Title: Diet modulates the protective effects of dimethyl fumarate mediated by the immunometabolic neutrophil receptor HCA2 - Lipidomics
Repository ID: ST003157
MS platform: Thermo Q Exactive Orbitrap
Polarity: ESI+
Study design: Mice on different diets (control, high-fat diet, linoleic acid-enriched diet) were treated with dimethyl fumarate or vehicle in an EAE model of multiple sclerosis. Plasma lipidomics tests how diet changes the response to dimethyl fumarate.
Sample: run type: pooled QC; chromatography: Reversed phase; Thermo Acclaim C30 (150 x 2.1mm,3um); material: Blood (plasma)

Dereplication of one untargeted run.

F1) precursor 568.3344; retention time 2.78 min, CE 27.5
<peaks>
67.0546/3
81.0702/3
86.0967/30 C5H12N+
91.9525/4
93.0699/2
95.0858/3
104.1074/36 C5H14NO+
105.1106/1
109.1012/1
109.9325/1
125.0004/2
146.9823/100 C2H5NaO4P+
147.1175/1
180.1758/1
184.0740/57
188.0091/4
363.2901/30
385.2729/11
509.1912/2
509.2652/40 C25H43NaO7P+ (C3H9N lost)
550.3336/2
568.3419/7 precursor
</peaks>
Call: Lipid LPC 20:3 (C28H52NO7P, [M+Na]+); chains and positions are not fixed. Estimated probability 0.92.

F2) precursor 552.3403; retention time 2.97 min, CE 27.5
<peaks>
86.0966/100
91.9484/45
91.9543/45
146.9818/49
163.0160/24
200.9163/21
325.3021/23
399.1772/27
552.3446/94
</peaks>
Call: Not annotated.

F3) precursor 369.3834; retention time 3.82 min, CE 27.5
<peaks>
86.0968/3
113.9532/2
286.0126/3
324.3272/100 C21H42NO+ (C2H7N lost)
369.3856/97 precursor
</peaks>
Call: Composition C23H49N2O+; not identified further. Estimated probability 1.00.
Candidates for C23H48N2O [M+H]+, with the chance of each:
  Stearamidopropyl dimethylamine, CCCCCCCCCCCCCCCCCC(=O)NCCCN(C)C (39%)
  N-[3-(dimethylamino)propyl]-16-methylheptadecanamide, CC(C)CCCCCCCCCCCCCCC(=O)NCCCN(C)C (22%)
  N-[1-(dimethylamino)propan-2-yl]octadecanamide, CCCCCCCCCCCCCCCCCC(=O)NC(C)CN(C)C (3%)
  other (36%)

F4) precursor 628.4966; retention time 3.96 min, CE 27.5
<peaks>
57.0704/24 C4H9+
71.0858/27 C5H11+
73.0651/8 C4H9O+
83.0856/4
85.1015/23 C6H13+
87.0444/10 C4H7O2+
89.0600/100 C4H9O2+
91.9502/9
97.1016/5 C7H13+
104.1074/17
107.0702/3
111.1180/3
117.0918/6 C6H13O2+
133.0863/57 C6H13O3+
177.1130/16 C8H17O4+
178.8914/3
258.2706/3
273.2596/3
285.2798/3
354.3583/2
466.6507/3
487.2816/7
</peaks>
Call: Composition C32H70NO10+; not identified further. Estimated probability 0.99.

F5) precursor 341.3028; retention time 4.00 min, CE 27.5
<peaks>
57.0340/8 C3H5O+
57.0703/30 C4H9+
69.0702/7 C5H9+
71.0858/35 C5H11+
81.0702/9 C6H9+
83.0858/12 C6H11+
85.1015/21 C6H13+
91.9497/6
91.9546/4
95.0859/15 C7H11+
97.1014/9 C7H13+
109.1017/7 C8H13+
111.1172/5 C8H15+
123.1174/6 C9H15+
285.2816/6 C18H37O2+ (C3H4O lost)
299.0623/10
341.3060/100 precursor
</peaks>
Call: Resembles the [M+H-H2O]+ spectrum of MG 14:0 (m/z 285.2424); the precursor differs by +C4H8. That gives C21H41O3+. Most simply C4H8 more (longer chain), position undetermined. The formula is firmer than the structure.

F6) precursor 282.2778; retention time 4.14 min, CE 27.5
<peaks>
57.0703/19 C4H9+
69.0702/27 C5H9+
71.0859/16 C5H11+
81.0702/14 C6H9+
83.0858/39 C6H11+
95.0859/25 C7H11+
97.1015/46 C7H13+
100.0760/14 C5H10NO+
109.1018/14 C8H13+
111.0810/10 C7H11O+
111.1173/25 C8H15+
114.0918/19 C6H12NO+
121.1017/18 C9H13+
128.1079/12 C7H14NO+
135.1172/21 C10H15+
139.1120/9 C9H15O+
149.1328/10 C11H17+
156.1384/9 C9H18NO+
163.1485/11
247.2429/37 C18H31+ (H2O + NH3 lost)
265.2533/30 C18H33O+ (NH3 lost)
282.2798/100 precursor
</peaks>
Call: [M+H]+ of FA 18:1 amide, C18H35NO; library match, given at the level the spectrum supports. Double-bond position and branching are not determined.

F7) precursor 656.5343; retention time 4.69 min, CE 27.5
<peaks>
57.0704/15 C4H9+
71.0859/20 C5H11+
73.0650/11 C4H9O+
85.1015/22 C6H13+
89.0600/100
91.9503/25
97.1015/12 C7H13+
133.0864/51
177.1130/18
209.8207/10
266.7030/9
430.3737/13
</peaks>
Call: C34H74NO10+; most likely C34H70O10 as [M+NH4]+. No structure assigned. Estimated probability 0.95.
Candidates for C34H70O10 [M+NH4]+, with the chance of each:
  CCCCCCCCCCCCCCCCOCCOCCOCCOCCOCCOCCOCCOCCOCCO (51%)
  other (49%)

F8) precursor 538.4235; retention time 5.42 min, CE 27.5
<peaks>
75.0442/2
86.0968/7 C5H12N+
90.0536/1
91.9515/7
104.1073/100 C5H14NO+
125.0005/2
184.0739/13 C5H15NO4P+
242.0742/2
425.5144/2
456.0942/2
538.4265/12 precursor
</peaks>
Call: Composition C28H61NO6P+; not identified further. Estimated probability 1.00.

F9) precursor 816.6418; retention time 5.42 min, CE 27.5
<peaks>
57.0703/14 C4H9+
71.0857/24 C5H11+
79.1033/10
85.1017/17 C6H13+
87.0444/14 C4H7O2+
89.0601/100 C4H9O2+
91.9521/38
110.8627/11
133.0864/59 C6H13O3+
177.1125/14 C8H17O4+
184.0745/21 C9H12O4+•
</peaks>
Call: C42H90NO13+; most likely C42H86O13 as [M+NH4]+. No structure assigned. Class: Organooxygen compounds. Estimated probability 0.93.
Candidates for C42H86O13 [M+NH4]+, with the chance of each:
  CCCCCCCCCCCCCCCCCCOCCOCCOCCOCCOCCOCCOCCOCCOCCOCCOCCOCCO (49%)
  other (51%)

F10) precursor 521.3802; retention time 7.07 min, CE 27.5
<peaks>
57.0703/38 C4H9+
91.9529/77
127.1123/37 C8H15O+
137.9021/17
186.1188/21
327.2538/52
355.2869/92 C21H39O4+
377.2687/20 C21H38NaO4+
521.3854/100 precursor
</peaks>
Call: C29H54NaO6+; most likely C29H54O6 as [M+Na]+. No structure assigned. Estimated probability 0.98.

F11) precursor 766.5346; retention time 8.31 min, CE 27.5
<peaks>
71.0858/4 C5H11+
86.0968/32 C5H12N+
91.9504/14
95.0333/3
95.0859/3
146.9822/100 C2H5NaO4P+
176.1068/4
184.0739/36
243.8831/4
465.2396/4
561.4901/17
583.4722/44
707.4608/11 C38H69NaO8P+ (C3H9N lost)
</peaks>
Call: Ion formula probably C41H78NNaO8P+.

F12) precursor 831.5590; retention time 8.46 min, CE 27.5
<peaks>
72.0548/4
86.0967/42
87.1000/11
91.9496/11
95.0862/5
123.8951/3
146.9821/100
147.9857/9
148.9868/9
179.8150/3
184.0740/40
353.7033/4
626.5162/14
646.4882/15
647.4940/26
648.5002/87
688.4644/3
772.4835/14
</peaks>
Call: Unknown.
